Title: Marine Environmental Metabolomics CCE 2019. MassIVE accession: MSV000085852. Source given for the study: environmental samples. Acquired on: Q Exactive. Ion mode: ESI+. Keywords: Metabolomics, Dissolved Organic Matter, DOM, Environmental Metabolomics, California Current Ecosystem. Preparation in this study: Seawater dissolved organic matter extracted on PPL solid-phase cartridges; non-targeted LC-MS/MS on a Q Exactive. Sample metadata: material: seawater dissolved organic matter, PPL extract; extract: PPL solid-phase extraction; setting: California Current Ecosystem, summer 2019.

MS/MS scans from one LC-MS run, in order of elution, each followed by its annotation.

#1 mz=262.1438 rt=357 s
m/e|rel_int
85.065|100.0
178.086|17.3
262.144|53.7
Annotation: The ion is C15H20NO3+. Confidence 0.99.
Peak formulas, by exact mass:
262.144 precursor
178.086 C10H12NO2+
85.065 C5H9O+

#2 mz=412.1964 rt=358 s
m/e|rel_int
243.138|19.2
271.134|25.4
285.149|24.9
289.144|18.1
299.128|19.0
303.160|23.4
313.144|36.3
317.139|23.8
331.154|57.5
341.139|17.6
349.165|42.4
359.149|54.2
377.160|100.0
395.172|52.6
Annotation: Likely formula C20H26O8 ([M+NH4]+, ion C20H30NO8+). Confidence 0.98.
Peak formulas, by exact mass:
395.172 C20H27O8+
377.160 C20H25O7+
359.149 C20H23O6+
349.165 C19H25O6+
341.139 C20H21O5+
317.139 C18H21O5+
313.144 C19H21O4+
303.160 C18H23O4+
299.128 C18H19O4+
289.144 C17H21O4+
285.149 C18H21O3+
271.134 C17H19O3+
243.138 C16H19O2+

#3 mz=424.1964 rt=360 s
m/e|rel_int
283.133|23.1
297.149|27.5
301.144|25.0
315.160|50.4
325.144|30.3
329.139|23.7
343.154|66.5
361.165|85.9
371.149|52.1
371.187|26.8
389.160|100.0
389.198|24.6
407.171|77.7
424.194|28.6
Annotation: Likely formula C21H26O8 ([M+NH4]+, ion C21H30NO8+). Confidence 0.92.
Peak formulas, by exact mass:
424.194 precursor
407.171 C21H27O8+
389.160 C21H25O7+
371.149 C21H23O6+
361.165 C20H25O6+
343.154 C20H23O5+
329.139 C19H21O5+
325.144 C20H21O4+
315.160 C19H23O4+
301.144 C18H21O4+
297.149 C19H21O3+
283.133 C18H19O3+

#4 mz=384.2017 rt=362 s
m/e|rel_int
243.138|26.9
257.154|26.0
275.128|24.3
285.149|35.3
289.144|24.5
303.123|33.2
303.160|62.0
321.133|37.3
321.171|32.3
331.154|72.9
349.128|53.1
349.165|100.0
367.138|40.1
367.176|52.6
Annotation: Likely formula C19H26O7 ([M+NH4]+, ion C19H30NO7+). Confidence 0.98.
Peak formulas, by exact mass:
367.176 C19H27O7+
349.165 C19H25O6+
331.154 C19H23O5+
321.171 C18H25O5+
321.133 C17H21O6+
303.160 C18H23O4+
303.123 C17H19O5+
289.144 C17H21O4+
285.149 C18H21O3+
275.128 C16H19O4+
243.138 C16H19O2+

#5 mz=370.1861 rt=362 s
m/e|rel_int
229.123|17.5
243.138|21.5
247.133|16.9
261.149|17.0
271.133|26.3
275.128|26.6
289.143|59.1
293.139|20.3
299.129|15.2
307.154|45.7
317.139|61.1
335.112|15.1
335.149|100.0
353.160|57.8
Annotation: Likely formula C18H24O7 ([M+NH4]+, ion C18H28NO7+). Confidence 0.98.
Peak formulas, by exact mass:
353.160 C18H25O7+
335.149 C18H23O6+
317.139 C18H21O5+
299.129 C18H19O4+
293.139 C16H21O5+
275.128 C16H19O4+
271.133 C17H19O3+
261.149 C16H21O3+
247.133 C15H19O3+
243.138 C16H19O2+
229.123 C15H17O2+

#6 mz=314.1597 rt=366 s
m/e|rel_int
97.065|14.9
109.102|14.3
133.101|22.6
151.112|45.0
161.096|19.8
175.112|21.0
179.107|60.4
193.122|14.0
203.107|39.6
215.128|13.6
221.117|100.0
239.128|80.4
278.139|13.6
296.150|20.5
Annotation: The ion is C15H24NO6+. Confidence 0.99.
Peak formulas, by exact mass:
296.150 C15H22NO5+
278.139 C15H20NO4+
239.128 C13H19O4+
221.117 C13H17O3+
203.107 C13H15O2+
193.122 C12H17O2+
179.107 C11H15O2+
175.112 C12H15O+
161.096 C11H13O+
151.112 C10H15O+
109.102 C8H13+
97.065 C6H9O+

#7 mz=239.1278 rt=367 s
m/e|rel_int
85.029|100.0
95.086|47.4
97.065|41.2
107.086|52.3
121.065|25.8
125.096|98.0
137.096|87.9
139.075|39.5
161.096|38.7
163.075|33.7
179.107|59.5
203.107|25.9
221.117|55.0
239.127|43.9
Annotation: The ion is C13H19O4+. Confidence 1.00.
Peak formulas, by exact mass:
239.127 precursor
221.117 C13H17O3+
203.107 C13H15O2+
179.107 C11H15O2+
163.075 C10H11O2+
161.096 C11H13O+
139.075 C8H11O2+
137.096 C9H13O+
125.096 C8H13O+
121.065 C8H9O+
107.086 C8H11+
97.065 C6H9O+
95.086 C7H11+
85.029 C4H5O2+

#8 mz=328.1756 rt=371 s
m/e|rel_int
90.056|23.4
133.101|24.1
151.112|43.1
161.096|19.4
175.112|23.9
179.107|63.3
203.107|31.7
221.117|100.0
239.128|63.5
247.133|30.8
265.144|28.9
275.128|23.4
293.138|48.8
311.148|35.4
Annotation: The ion is C16H26NO6+. Confidence 0.99.
Peak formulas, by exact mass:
275.128 C16H19O4+
265.144 C15H21O4+
247.133 C15H19O3+
239.128 C13H19O4+
221.117 C13H17O3+
203.107 C13H15O2+
179.107 C11H15O2+
175.112 C12H15O+
161.096 C11H13O+
151.112 C10H15O+

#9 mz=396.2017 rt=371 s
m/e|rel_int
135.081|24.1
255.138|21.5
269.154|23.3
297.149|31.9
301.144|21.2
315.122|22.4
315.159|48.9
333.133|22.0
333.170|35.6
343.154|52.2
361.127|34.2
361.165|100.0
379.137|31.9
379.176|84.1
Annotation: Likely formula C20H26O7 ([M+NH4]+, ion C20H30NO7+). Confidence 0.96.
Peak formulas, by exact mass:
379.176 C20H27O7+
361.165 C20H25O6+
343.154 C20H23O5+
333.170 C19H25O5+
315.159 C19H23O4+
301.144 C18H21O4+
297.149 C19H21O3+
269.154 C18H21O2+
255.138 C17H19O2+
135.081 C9H11O+

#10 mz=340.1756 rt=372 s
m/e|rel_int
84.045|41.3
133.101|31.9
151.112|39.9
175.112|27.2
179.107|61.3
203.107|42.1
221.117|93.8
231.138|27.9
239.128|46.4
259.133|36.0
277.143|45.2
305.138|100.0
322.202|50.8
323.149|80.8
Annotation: The ion is C17H26NO6+. Confidence 0.99.
Peak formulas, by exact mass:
323.149 C17H23O6+
305.138 C17H21O5+
259.133 C16H19O3+
239.128 C13H19O4+
231.138 C15H19O2+
221.117 C13H17O3+
203.107 C13H15O2+
179.107 C11H15O2+
175.112 C12H15O+
151.112 C10H15O+

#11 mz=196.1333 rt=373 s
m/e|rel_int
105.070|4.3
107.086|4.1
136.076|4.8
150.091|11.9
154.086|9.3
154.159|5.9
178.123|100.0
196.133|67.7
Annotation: The ion is C11H18NO2+. Confidence 1.00.
Peak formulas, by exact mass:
196.133 precursor
178.123 C11H16NO+
154.086 C8H12NO2+
150.091 C9H12NO+
136.076 C8H10NO+
107.086 C8H11+
105.070 C8H9+

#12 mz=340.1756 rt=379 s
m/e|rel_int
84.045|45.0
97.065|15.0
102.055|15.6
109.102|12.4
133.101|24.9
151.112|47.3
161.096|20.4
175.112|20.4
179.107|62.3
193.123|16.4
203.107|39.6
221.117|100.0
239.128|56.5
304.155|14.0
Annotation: The ion is C17H26NO6+. Confidence 1.00.
Peak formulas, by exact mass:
304.155 C17H22NO4+
239.128 C13H19O4+
221.117 C13H17O3+
203.107 C13H15O2+
193.123 C12H17O2+
179.107 C11H15O2+
175.112 C12H15O+
161.096 C11H13O+
151.112 C10H15O+
109.102 C8H13+
102.055 C4H8NO2+
97.065 C6H9O+
84.045 C4H6NO+
